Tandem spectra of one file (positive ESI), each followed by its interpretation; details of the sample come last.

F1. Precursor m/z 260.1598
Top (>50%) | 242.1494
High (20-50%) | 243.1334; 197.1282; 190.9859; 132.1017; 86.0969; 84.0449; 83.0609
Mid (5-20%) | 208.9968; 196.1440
C11H22N3O4+; most likely C11H21N3O4 as [M+H]+. No structure assigned. Likely class: Carboxylic acids and derivatives. (p = 0.95). RT 62 s.
Candidates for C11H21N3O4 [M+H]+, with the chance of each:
  Gln-Ile, CCC(C)C(NC(=O)C(N)CCC(N)=O)C(=O)O: 10%
  Gln-Leu, CC(C)CC(NC(=O)C(N)CCC(N)=O)C(=O)O: 6%
  something else: 84%

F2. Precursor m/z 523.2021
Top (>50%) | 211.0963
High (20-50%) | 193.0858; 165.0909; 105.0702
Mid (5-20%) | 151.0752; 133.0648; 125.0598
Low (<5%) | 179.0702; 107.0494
Composition C22H35O14+; not identified further. (p = 0.97). RT 191 s.

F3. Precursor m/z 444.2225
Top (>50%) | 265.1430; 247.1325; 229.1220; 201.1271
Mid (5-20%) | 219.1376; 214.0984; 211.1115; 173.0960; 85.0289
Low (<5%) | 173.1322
C21H34NO9+; most likely C21H30O9 as [M+NH4]+. No structure assigned. (p = 0.99). RT 179 s.

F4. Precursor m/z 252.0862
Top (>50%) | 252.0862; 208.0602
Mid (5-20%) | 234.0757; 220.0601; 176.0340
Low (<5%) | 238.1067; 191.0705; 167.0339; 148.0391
Best ion formula, uncertain: C12H14NO5+. (p = 0.77). RT 170 s.

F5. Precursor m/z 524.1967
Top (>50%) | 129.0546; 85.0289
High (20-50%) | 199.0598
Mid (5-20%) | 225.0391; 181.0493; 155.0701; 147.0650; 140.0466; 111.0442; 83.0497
C21H34NO14+; most likely C21H30O14 as [M+NH4]+. No structure assigned. Likely class: Tannins. (p = 1.00). RT 153 s.

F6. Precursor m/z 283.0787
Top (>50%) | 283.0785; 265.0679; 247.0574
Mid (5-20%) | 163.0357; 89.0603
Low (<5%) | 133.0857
C11H16NaO7+; most likely C11H16O7 as [M+Na]+. No structure assigned. Likely class: Prenol lipids. (p = 0.98). RT 163 s.

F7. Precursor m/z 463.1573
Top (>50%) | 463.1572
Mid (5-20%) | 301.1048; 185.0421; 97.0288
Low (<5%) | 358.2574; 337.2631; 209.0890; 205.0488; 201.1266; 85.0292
C21H28NaO10+; most likely C21H28O10 as [M+Na]+. No structure assigned. (p = 0.93). RT 166 s.
Candidates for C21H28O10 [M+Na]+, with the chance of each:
  dictamnusine, CC1C2=C(O)C(=O)OC(c3ccoc3)C2(C)CCC1OC1OC(CO)C(O)C(O)C1O: 12%
  something else: 88%

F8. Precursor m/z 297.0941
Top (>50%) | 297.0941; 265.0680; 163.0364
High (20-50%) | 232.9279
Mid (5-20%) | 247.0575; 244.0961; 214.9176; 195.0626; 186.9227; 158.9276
C12H18NaO7+; most likely C12H18O7 as [M+Na]+. No structure assigned. (p = 0.96). RT 173 s.

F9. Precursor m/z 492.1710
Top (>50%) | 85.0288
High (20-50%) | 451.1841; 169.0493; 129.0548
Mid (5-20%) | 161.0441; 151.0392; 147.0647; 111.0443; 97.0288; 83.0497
C20H30NO13+; most likely C20H26O13 as [M+NH4]+. No structure assigned. (p = 0.99). RT 160 s.

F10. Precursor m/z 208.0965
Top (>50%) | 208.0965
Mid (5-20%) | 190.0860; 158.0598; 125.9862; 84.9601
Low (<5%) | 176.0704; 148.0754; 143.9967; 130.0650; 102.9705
Composition C11H14NO3+; not identified further. (p = 1.00). RT 165 s.

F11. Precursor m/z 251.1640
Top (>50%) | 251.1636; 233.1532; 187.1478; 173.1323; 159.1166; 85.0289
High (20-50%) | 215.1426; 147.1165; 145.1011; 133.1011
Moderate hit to 6,7-bis(hydroxymethyl)-4,9a-dimethyl-2,7,8,9-tetrahydro-1H-benzo[7]annulen-3-one, CC1=C2C=C(CO)C(CO)CCC2(C)CCC1=O; C15H22O3 as [M+H]+. The formula is firmer than the structure. (Organic oxygen compounds / Organooxygen compounds). RT 173 s.

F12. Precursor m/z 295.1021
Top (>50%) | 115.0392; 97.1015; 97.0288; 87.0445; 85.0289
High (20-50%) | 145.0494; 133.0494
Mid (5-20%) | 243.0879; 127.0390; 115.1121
Composition C11H19O9+; not identified further. (p = 1.00). RT 182 s.

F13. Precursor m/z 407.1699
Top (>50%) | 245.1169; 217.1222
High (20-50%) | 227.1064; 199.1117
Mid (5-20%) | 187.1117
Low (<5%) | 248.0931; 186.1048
Composition C21H27O8+; not identified further. (p = 0.95). RT 159 s.

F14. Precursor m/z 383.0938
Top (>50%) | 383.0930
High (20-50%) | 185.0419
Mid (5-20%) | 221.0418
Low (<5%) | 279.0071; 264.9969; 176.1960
No confident match or formula. RT 147 s.

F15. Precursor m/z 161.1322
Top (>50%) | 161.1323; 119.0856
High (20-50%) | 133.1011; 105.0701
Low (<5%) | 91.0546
Composition C12H17+; not identified further. (p = 1.00). RT 192 s.

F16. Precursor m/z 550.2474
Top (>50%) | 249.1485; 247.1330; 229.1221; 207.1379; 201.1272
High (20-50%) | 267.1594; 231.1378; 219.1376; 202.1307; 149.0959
C24H40NO13+; most likely C24H36O13 as [M+NH4]+. No structure assigned. (p = 0.97). RT 181 s.

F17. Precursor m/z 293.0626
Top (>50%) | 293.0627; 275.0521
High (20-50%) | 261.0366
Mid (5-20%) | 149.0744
Composition C12H14NaO7+; not identified further. Another ion of the same compound would help confirm this. (p = 0.95). RT 177 s.

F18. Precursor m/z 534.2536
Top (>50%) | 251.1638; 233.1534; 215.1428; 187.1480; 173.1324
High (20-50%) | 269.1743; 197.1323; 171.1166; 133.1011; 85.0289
C24H40NO12+; most likely C24H36O12 as [M+NH4]+. No structure assigned. (p = 0.99). RT 193 s.

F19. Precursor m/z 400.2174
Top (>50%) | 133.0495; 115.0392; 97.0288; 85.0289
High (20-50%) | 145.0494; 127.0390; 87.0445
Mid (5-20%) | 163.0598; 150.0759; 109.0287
C16H34NO10+; most likely C16H30O10 as [M+NH4]+. No structure assigned. Likely class: Fatty Acyls. (p = 0.99). RT 182 s.
Candidates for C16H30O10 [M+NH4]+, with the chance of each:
  CC(C)CCOC1OC(COC2OCC(O)C(O)C2O)C(O)C(O)C1O: 13%
  CCCCCOC1OC(COC2OCC(O)C(O)C2O)C(O)C(O)C1O (in silico): 7%
  something else: 80%

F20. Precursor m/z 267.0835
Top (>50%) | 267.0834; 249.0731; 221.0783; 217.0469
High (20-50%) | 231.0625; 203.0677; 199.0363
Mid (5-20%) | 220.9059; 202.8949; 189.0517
Composition C11H16NaO6+; not identified further. Another ion of the same compound would help confirm this. (p = 0.96). RT 145 s.

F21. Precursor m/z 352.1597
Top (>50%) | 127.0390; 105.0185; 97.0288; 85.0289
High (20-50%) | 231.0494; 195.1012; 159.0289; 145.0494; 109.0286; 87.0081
C14H26NO9+; most likely C14H22O9 as [M+NH4]+. No structure assigned. (p = 0.93). RT 193 s.
Candidates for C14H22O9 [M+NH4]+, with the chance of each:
  CC(C)=CCOC1OC(COC(=O)CC(=O)O)C(O)C(O)C1O (in silico): 10%
  C=CC(C)(C)OC1OC(COC(=O)CC(=O)O)C(O)C(O)C1O (in silico): 4%
  something else: 86%

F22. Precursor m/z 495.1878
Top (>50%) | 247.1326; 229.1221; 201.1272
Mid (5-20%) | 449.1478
Unassigned. RT 189 s.

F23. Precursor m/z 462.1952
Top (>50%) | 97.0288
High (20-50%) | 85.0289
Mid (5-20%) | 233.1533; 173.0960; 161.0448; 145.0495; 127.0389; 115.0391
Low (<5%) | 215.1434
C20H32NO11+; most likely C20H28O11 as [M+NH4]+. No structure assigned. Likely class: Organooxygen compounds. (p = 0.94). RT 190 s.

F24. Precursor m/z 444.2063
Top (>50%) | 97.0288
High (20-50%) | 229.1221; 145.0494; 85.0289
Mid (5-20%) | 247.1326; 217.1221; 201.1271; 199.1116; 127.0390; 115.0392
C17H34NO12+; most likely C17H30O12 as [M+NH4]+. No structure assigned. (p = 0.94). RT 160 s.

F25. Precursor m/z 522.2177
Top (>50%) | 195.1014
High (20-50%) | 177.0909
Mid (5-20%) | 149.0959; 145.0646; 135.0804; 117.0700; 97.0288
C22H36NO13+; most likely C22H32O13 as [M+NH4]+. No structure assigned. Likely class: Prenol lipids. (p = 0.98). RT 194 s.

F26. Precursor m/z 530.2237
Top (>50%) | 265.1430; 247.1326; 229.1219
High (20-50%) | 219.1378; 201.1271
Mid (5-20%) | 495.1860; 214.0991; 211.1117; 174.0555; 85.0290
C24H36NO12+; most likely C24H32O12 as [M+NH4]+. No structure assigned. (p = 0.98). RT 165 s.

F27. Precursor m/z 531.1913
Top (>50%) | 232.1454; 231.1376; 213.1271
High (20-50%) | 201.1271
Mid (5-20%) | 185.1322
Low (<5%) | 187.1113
Level 4: C20H34O16 | [M+H]+. RT 184 s.

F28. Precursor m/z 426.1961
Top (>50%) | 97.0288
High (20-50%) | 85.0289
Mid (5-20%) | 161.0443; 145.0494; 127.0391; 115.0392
C17H32NO11+; most likely C17H28O11 as [M+NH4]+. No structure assigned. (p = 0.97). RT 172 s.

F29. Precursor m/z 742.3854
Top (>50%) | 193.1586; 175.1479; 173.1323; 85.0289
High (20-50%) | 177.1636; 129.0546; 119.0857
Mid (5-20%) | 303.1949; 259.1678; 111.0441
C33H60NO17+; most likely C33H56O17 as [M+NH4]+. No structure assigned. (p = 0.94). RT 173 s.

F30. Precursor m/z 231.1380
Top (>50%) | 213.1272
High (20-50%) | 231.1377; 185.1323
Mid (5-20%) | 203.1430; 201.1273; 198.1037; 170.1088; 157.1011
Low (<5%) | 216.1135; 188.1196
Composition C15H19O2+; not identified further. May be an in-source fragment. (p = 1.00) May be an in-source fragment of F27. RT 184 s.

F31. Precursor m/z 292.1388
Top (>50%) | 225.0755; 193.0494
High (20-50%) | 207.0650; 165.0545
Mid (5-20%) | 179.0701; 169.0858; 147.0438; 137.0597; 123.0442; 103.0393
C12H22NO7+; most likely C12H18O7 as [M+NH4]+. No structure assigned. (p = 0.96). RT 162 s.
Candidates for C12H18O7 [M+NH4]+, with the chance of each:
  COC(=O)C1C(OC)OC(O)C2C(C)OC(=O)CC12: 10%
  something else: 90%

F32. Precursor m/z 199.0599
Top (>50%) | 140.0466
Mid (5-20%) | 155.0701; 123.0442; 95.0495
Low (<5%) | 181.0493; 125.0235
C9H10O5, seen as [M+H]+. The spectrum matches Syringic acid, COc1cc(C(=O)O)cc(OC)c1O (MSI level 2). Belongs to Benzenoids > Benzene and substituted derivatives. RT 146 s.

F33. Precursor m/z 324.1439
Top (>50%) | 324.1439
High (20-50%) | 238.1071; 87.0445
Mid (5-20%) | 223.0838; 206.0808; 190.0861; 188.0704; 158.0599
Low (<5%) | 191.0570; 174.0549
Best ion formula, uncertain: C16H22NO6+. (p = 0.82). RT 79 s.

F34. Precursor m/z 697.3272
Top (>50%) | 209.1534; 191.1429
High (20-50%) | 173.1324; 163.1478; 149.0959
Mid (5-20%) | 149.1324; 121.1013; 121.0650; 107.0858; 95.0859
Best ion formula, uncertain: C31H53O17+. (p = 0.78). RT 179 s.

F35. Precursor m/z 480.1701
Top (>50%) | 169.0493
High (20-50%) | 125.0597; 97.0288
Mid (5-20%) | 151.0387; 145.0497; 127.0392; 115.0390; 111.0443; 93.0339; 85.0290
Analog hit: Primeverin | COC(=O)c1ccc(OC)cc1OC1OC(COC2OCC(O)C(O)C2O)C(O)C(O)C1O | [M+NH4]+ | delta -14.0157 | -CH2. Likely C19H26O13, observed as [M+NH4]+. The link is tentative. RT 139 s.

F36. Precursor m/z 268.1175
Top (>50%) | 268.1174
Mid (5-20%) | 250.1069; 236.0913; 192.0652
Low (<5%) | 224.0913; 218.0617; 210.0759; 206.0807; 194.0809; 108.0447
Composition C13H18NO5+; not identified further. (p = 1.00). RT 172 s.

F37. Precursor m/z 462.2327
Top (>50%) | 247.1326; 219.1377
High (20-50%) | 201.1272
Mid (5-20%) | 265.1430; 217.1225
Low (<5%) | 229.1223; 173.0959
C21H36NO10+; most likely C21H32O10 as [M+NH4]+. No structure assigned. (p = 0.99). RT 151 s.

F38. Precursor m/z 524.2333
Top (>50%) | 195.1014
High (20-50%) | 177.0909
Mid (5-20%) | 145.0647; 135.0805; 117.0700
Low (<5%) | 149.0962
C22H38NO13+; most likely C22H34O13 as [M+NH4]+. No structure assigned. (p = 0.99). RT 188 s.

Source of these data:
Organism or sample type: Stachytarpheta cayennensis
Acquired on: Q Exactive
Material: plant
Method: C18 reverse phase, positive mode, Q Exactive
Extract: methanol-water (4:1)
Latitude and longitude as deposited: 21.62 N, 158.01 W
Dataset: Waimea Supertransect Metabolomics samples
